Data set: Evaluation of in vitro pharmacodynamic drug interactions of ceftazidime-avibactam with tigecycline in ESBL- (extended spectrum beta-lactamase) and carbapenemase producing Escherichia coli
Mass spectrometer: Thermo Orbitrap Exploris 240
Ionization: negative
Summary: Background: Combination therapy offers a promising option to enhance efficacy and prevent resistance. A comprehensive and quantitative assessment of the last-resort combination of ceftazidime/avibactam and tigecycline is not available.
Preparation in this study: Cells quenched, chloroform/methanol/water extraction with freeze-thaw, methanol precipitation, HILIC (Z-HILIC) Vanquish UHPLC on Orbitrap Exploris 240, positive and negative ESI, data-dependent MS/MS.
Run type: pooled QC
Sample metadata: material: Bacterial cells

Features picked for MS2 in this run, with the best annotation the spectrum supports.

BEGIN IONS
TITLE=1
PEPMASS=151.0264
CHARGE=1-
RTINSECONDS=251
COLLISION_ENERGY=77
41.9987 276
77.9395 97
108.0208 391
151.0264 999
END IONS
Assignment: Ion formula C5H3N4O2-; adduct and structure open.
Assigned peaks: 41.9987: CNO-; 108.0208: C4H2N3O-; 151.0264: C5H3N4O2- (precursor)

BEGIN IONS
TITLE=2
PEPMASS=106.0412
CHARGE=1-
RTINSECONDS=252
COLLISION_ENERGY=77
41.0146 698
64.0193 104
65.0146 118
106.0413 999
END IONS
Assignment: Ion C5H4N3-, likely [M-H]- of C5H5N3; structure open.
Chance of each structure for C5H5N3 [M-H]-: 5-ethynyl-1H-imidazol-2-amine, C#Cc1cnc(N)[nH]1: 0.11; CC(CC#N)=NC#N (in silico): 0.04; not listed: 0.85
Assigned peaks: 64.0193: C4H2N-; 65.0146: C3HN2-; 106.0413: C5H4N3- (precursor)

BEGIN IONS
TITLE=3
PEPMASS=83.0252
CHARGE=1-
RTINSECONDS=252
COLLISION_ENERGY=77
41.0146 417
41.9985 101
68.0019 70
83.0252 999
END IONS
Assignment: Ion C3H3N2O-, likely [M-H]- of C3H4N2O; structure open.
Chance of each structure for C3H4N2O [M-H]-: N-cyanoacetamide, CC(=O)NC#N: 0.30; not listed: 0.70
Assigned peaks: 41.9985: CNO-; 68.0019: C2N2O-•; 83.0252: C3H3N2O- (precursor)

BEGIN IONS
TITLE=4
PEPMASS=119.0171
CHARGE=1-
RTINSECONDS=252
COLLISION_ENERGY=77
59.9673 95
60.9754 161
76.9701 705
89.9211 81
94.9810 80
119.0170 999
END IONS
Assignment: Tentative composition C4H7O2S-.
Assigned peaks: 60.9754: CHOS-; 76.9701: CHO2S-; 119.0170: C4H7O2S- (precursor)

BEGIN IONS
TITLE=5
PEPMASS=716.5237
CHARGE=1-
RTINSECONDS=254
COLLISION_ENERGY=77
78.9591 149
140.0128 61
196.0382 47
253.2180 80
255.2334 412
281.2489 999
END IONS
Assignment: PE 16:0_18:1, C39H76NO8P, [M-H]-; phosphatidylethanolamine by its class-specific fragments. Double-bond positions are not determined.
Assigned peaks: 78.9591: O3P-; 140.0128: C2H7NO4P-; 196.0382: C5H11NO5P-; 253.2180: C16H29O2-; 255.2334: C16H31O2-; 281.2489: C18H33O2-

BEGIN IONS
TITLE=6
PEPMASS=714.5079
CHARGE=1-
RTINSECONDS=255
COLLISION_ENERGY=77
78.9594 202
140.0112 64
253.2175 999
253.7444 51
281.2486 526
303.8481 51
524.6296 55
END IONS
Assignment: Lipid: PE 16:1_18:1 (C39H74NO8P, [M-H]-). Double-bond positions are not determined.
Assigned peaks: 78.9594: O3P-; 140.0112: C2H7NO4P-; 253.2175: C16H29O2-; 281.2486: C18H33O2-

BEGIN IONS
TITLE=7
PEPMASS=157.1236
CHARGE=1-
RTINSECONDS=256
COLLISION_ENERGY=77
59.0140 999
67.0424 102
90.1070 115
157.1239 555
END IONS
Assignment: Ion C9H17O2-, likely [M-H]- of C9H18O2; structure open.
Chance of each structure for C9H18O2 [M-H]-: Heptyl acetate, CCCCCCCOC(C)=O: 0.31; not listed: 0.69
Assigned peaks: 59.0140: C2H3O2-; 157.1239: C9H17O2- (precursor)

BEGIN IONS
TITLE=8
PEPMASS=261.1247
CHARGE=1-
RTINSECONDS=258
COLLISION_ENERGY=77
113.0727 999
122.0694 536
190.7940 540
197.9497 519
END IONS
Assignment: Ion formula C14H17N2O3-; adduct and structure open. Likely class: Carboxylic acids and derivatives.
Assigned peaks: 113.0727: C5H9N2O-

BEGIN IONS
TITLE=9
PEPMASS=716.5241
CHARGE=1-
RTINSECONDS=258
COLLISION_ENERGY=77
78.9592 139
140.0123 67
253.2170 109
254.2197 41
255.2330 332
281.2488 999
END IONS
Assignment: PE 16:0_18:1, C39H76NO8P, [M-H]-; phosphatidylethanolamine by its class-specific fragments.
Assigned peaks: 78.9592: O3P-; 140.0123: C2H7NO4P-; 253.2170: C16H29O2-; 255.2330: C16H31O2-; 281.2488: C18H33O2-

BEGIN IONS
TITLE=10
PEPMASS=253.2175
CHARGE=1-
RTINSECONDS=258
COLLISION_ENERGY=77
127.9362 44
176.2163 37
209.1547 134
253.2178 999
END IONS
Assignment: Ion formula C16H29O2-; adduct and structure open. Possibly formed in the source.
Assigned peaks: 209.1547: C13H21O2-; 253.2178: C16H29O2- (precursor)

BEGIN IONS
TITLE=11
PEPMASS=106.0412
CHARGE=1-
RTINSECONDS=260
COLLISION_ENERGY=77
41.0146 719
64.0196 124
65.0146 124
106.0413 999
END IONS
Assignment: Ion C5H4N3-, likely [M-H]- of C5H5N3; structure open.
Chance of each structure for C5H5N3 [M-H]-: 5-ethynyl-1H-imidazol-2-amine, C#Cc1cnc(N)[nH]1: 0.11; CC(CC#N)=NC#N (in silico): 0.04; not listed: 0.85
Assigned peaks: 64.0196: C4H2N-; 65.0146: C3HN2-; 106.0413: C5H4N3- (precursor)

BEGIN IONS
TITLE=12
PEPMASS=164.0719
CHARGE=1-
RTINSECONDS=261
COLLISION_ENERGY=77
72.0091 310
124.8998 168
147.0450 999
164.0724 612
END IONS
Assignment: Ion C9H10NO2-, likely [M-H]- of C9H11NO2; structure open.
Chance of each structure for C9H11NO2 [M-H]-: Phenylalanine, NC(Cc1ccccc1)C(=O)O: 0.10; not listed: 0.90
Assigned peaks: 72.0091: C2H2NO2-; 147.0450: C9H7O2-; 164.0724: C9H10NO2- (precursor)

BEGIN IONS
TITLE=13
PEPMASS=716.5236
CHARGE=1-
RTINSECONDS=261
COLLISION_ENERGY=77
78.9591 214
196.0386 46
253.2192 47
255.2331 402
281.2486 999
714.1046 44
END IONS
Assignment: Level 3: PE 16:0_18:1 | C39H76NO8P | [M-H]-.
Assigned peaks: 78.9591: O3P-; 196.0386: C5H11NO5P-; 255.2331: C16H31O2-; 281.2486: C18H33O2-

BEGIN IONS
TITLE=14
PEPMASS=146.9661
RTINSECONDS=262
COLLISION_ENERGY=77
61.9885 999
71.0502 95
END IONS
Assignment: Unknown.

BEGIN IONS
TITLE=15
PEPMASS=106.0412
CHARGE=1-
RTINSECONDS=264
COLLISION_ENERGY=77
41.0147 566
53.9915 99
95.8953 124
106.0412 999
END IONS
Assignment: Ion formula C5H4N3-; adduct and structure open.
Chance of each structure for C5H5N3 [M-H]-: pyridine-2,5-diimine, N=C1C=CC(=N)N=C1: 0.14; not listed: 0.86

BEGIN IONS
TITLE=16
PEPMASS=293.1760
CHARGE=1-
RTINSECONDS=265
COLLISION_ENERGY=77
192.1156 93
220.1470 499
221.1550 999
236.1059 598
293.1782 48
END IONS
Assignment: Not annotated.

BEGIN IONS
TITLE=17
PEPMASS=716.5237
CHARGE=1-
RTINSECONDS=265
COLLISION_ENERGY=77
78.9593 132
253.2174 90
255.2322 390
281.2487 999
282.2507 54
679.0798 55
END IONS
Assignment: Ion C39H75NO8P-, likely [M-H]- of C39H76NO8P; structure open. Likely class: Glycerophospholipids.
Assigned peaks: 78.9593: O3P-; 253.2174: C16H29O2-; 255.2322: C16H31O2-; 281.2487: C18H33O2-

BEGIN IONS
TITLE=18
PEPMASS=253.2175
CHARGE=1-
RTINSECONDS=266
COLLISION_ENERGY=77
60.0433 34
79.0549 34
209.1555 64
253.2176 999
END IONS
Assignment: Ion formula C16H29O2-; adduct and structure open. Possibly formed in the source.
Assigned peaks: 79.0549: C6H7-; 209.1555: C13H21O2-; 253.2176: C16H29O2- (precursor)
